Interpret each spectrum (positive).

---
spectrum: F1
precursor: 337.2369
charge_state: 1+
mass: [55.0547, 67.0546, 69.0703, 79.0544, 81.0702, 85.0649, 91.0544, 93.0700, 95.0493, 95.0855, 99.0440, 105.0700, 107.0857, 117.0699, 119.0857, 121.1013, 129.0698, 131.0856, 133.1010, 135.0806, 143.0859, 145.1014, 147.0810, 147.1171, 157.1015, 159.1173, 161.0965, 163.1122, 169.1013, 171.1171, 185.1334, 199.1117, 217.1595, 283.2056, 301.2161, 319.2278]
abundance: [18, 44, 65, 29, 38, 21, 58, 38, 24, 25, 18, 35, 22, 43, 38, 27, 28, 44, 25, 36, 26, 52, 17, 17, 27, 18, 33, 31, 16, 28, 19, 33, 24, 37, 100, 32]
Assigned ions: 301.2161 C20H29O2+, 91.0544 C7H7+, 69.0703 C5H9+. Likely formula C20H32O4 ([M+H]+, ion C20H33O4+). RT 306 s.
Possible structures for C20H32O4 [M+H]+ (probability): PGB1, CCCCCC(O)C=CC1=C(CCCCCCC(=O)O)C(=O)CC1 (11%) | something else (89%)

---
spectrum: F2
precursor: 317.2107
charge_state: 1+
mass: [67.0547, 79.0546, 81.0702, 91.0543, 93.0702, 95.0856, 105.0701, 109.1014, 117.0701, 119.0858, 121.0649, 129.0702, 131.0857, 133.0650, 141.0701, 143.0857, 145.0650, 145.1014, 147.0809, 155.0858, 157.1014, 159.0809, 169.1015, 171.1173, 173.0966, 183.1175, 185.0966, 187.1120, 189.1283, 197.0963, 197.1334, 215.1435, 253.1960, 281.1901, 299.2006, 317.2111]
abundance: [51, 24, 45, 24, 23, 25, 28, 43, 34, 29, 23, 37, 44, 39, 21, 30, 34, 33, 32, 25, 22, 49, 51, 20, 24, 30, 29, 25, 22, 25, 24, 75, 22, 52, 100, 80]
Peaks explained: 299.2006 C20H27O2+, 281.1901 C20H25O+, 215.1435 C15H19O+, 169.1015 C13H13+. The ion is C20H29O3+. RT 307 s.

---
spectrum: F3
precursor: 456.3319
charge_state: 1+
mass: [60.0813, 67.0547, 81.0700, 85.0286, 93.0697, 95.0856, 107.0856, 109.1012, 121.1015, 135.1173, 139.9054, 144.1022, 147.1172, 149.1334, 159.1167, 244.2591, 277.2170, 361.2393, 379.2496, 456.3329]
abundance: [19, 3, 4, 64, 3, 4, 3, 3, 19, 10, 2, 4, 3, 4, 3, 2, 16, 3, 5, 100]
Fragment formulas: 121.1015 C9H13+, 85.0286 C4H5O2+, 60.0813 C3H10N+. acylcarnitine; CAR 18:2;O2; C25H45NO6; [M+H]+. RT 312 s.

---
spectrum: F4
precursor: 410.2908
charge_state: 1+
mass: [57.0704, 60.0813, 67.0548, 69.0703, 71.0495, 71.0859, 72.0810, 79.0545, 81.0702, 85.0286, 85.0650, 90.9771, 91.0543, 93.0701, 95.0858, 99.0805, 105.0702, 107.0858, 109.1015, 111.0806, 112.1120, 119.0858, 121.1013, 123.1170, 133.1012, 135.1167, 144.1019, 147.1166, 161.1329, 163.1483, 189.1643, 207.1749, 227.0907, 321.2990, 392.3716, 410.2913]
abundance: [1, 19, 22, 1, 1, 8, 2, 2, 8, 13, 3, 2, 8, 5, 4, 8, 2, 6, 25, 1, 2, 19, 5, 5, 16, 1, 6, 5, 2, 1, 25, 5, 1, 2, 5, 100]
Level 3: CAR 16:3;O | C23H39NO5 | [M+H]+. RT 312 s.

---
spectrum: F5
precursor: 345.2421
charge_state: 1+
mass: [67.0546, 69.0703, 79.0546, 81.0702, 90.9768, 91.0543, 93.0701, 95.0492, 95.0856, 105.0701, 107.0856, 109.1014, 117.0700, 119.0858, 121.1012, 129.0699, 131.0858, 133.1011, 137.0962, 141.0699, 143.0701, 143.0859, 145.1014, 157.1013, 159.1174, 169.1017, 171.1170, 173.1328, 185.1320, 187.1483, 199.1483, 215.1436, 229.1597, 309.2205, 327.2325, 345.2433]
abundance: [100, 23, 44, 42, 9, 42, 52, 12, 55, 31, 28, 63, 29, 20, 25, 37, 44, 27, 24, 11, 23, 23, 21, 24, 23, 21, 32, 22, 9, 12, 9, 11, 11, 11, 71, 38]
Fragment formulas: 327.2325 C22H31O2+, 67.0546 C5H7+. The ion is C22H33O3+. RT 316 s.
Possible structures for C22H34O4 [M+H-H2O]+ (probability): 16,16-dimethyl Prostaglandin A2, CCCCC(C)(C)C(O)C=CC1C=CC(=O)C1CC=CCCCC(=O)O (7%) | O=C(O)CCCCCCC1C(=O)C=CC1C=CC(O)CC1CCCCC1 (6%) | CCCCCC(O)C=CC1C=CC(=O)C1CC=CCCCCCC(=O)O (4%) | something else (83%)

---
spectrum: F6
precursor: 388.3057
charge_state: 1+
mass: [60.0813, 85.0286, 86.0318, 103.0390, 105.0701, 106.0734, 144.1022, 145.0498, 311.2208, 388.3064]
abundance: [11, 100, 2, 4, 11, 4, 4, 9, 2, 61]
Main product ions: 105.0701 C8H9+, 85.0286 C4H5O2+, 60.0813 C3H10N+. Level 3: CAR 14:0;O | C21H41NO5 | [M+H]+. RT 317 s.

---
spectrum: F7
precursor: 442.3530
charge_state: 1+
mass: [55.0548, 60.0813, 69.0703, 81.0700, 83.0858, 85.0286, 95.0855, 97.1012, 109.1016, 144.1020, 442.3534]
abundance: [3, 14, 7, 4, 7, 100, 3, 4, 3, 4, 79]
Level 3: CAR 18:1;O | C25H47NO5 | [M+H]+. RT 318 s.

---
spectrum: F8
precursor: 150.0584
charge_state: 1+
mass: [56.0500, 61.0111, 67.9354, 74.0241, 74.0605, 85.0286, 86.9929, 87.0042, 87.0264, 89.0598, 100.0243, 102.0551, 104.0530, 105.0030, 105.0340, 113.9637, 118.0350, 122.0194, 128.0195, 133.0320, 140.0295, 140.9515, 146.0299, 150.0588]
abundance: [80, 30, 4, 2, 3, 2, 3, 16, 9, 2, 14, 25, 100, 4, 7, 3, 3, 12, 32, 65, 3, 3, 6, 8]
Losses: H3N (ammonia) to 133.0320, CH2O2 (formic acid (or H2O + CO)) to 104.0530. Neutral formula C5H11NO2S ([M+H]+); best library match Methionine, SMILES NC(CCSC)C(=O)O. Class: Organic acids and derivatives > Carboxylic acids and derivatives. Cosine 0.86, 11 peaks. RT 323 s.

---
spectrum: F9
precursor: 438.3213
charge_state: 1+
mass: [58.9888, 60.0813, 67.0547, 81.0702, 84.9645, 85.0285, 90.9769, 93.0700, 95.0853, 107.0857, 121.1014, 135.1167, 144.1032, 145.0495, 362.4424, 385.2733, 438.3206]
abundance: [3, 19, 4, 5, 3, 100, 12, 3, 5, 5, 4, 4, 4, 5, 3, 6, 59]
Fragment formulas: 385.2733 C25H37O3+, 107.0857 C8H11+, 95.0853 C7H11+, 85.0285 C4H5O2+, 81.0702 C6H9+, 60.0813 C3H10N+. Fragments are those of a acylcarnitine. Mass fits CAR 18:3;O, C25H43NO5, as [M+H]+. RT 328 s.

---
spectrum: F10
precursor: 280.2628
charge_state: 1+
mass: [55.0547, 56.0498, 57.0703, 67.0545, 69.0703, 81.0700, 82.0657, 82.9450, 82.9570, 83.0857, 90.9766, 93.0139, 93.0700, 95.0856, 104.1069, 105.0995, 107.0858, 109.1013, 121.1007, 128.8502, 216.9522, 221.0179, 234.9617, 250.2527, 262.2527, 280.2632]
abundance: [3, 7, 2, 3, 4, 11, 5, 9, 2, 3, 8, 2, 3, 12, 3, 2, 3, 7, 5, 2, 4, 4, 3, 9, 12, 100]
Peaks explained: 262.2527 C18H32N+, 250.2527 C17H32N+, 109.1013 C8H13+, 95.0856 C7H11+, 81.0700 C6H9+, 56.0498 C3H6N+. Tentative composition C18H34NO+. RT 329 s.

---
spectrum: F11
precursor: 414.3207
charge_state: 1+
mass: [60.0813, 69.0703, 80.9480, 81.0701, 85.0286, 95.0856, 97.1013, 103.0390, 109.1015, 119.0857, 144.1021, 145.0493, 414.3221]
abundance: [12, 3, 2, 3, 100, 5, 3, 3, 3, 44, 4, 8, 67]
Fragment formulas: 119.0857 C9H11+, 85.0286 C4H5O2+. CAR 16:1;O, C23H43NO5, [M+H]+; acylcarnitine by its class-specific fragments. RT 331 s.

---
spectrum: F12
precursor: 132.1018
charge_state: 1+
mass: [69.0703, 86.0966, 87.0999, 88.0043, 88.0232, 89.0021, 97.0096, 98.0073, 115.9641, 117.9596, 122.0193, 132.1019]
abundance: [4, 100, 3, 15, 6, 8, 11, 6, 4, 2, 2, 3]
Likely formula C6H13NO2 ([M+H]+, ion C6H14NO2+). Likely class: Carboxylic acids and derivatives. RT 332 s.
Possible structures for C6H13NO2 [M+H]+ (probability): Leucine, CC(C)CC(N)C(=O)O (13%) | Isoleucine, CCC(C)C(N)C(=O)O (6%) | Norleucine, CCCCC(N)C(=O)O (4%) | something else (77%)

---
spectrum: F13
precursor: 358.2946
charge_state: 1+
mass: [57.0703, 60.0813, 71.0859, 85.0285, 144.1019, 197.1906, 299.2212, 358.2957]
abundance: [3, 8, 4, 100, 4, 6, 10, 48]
Peaks explained: 299.2212 C17H31O4+, 197.1906 C13H25O+, 85.0285 C4H5O2+, 60.0813 C3H10N+. Fragments are those of a acylcarnitine. Mass fits CAR 13:0, C20H39NO4, as [M+H]+. RT 333 s.

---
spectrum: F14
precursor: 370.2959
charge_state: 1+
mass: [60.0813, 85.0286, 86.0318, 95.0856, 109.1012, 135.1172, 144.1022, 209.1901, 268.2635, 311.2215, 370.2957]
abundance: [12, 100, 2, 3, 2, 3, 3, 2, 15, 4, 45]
Main product ions: 311.2215 C18H31O4+, 268.2635 C17H34NO+, 85.0286 C4H5O2+, 60.0813 C3H10N+. Lipid: CAR 14:1 (C21H39NO4, [M+H]+). The chain is known only by its carbons and double bonds. RT 334 s.

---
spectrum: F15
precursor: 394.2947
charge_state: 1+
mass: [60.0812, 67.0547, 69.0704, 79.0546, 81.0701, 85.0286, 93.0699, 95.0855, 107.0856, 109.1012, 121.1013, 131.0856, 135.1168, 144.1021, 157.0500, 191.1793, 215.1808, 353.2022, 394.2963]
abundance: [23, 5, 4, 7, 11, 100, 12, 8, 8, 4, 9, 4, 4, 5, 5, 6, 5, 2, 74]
Main product ions: 93.0699 C7H9+, 85.0286 C4H5O2+, 60.0812 C3H10N+. The ion is C23H40NO4+. Likely class: Fatty Acyls. RT 339 s.

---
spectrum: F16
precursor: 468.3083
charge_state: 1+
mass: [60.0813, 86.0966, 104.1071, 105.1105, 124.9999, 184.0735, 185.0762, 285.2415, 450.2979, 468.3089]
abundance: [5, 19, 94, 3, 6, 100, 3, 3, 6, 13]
Fragments: 450.2979 C22H45NO6P+, 184.0735 C5H15NO4P+, 104.1071 C5H14NO+, 86.0966 C5H12N+. [M+H]+ of LPC 14:0, C22H46NO7P (rule-based lipid annotation). RT 339 s.

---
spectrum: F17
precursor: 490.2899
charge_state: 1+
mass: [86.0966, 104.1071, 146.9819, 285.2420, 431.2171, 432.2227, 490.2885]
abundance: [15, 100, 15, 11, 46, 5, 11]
Main product ions: 431.2171 C19H37NaO7P+, 146.9819 C2H5NaO4P+, 104.1071 C5H14NO+, 86.0966 C5H12N+. [M+Na]+ of LPC 14:0, C22H46NO7P; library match, given at the level the spectrum supports. (lysophosphatidylcholine). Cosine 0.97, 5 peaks. RT 339 s.

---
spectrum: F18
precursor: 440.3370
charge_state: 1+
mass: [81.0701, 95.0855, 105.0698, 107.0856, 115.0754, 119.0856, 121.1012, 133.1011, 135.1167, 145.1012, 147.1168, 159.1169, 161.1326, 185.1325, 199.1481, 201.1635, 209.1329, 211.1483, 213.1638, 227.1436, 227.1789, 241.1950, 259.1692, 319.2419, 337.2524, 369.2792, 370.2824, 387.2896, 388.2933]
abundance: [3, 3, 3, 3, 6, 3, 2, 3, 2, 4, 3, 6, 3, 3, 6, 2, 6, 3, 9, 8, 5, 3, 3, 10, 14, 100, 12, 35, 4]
Main product ions: 387.2896 C25H39O3+, 369.2792 C25H37O2+, 337.2524 C24H33O+. Tentative: Cholic Acid, Methyl Ester (C25H42O5, [M+NH4]+), COC(=O)CCC(C)C1CCC2C3C(O)CC4CC(O)CCC4(C)C3CC(O)C12C, or a close isomer. Class: Lipids and lipid-like molecules > Steroids and steroid derivatives. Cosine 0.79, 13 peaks. RT 342 s.
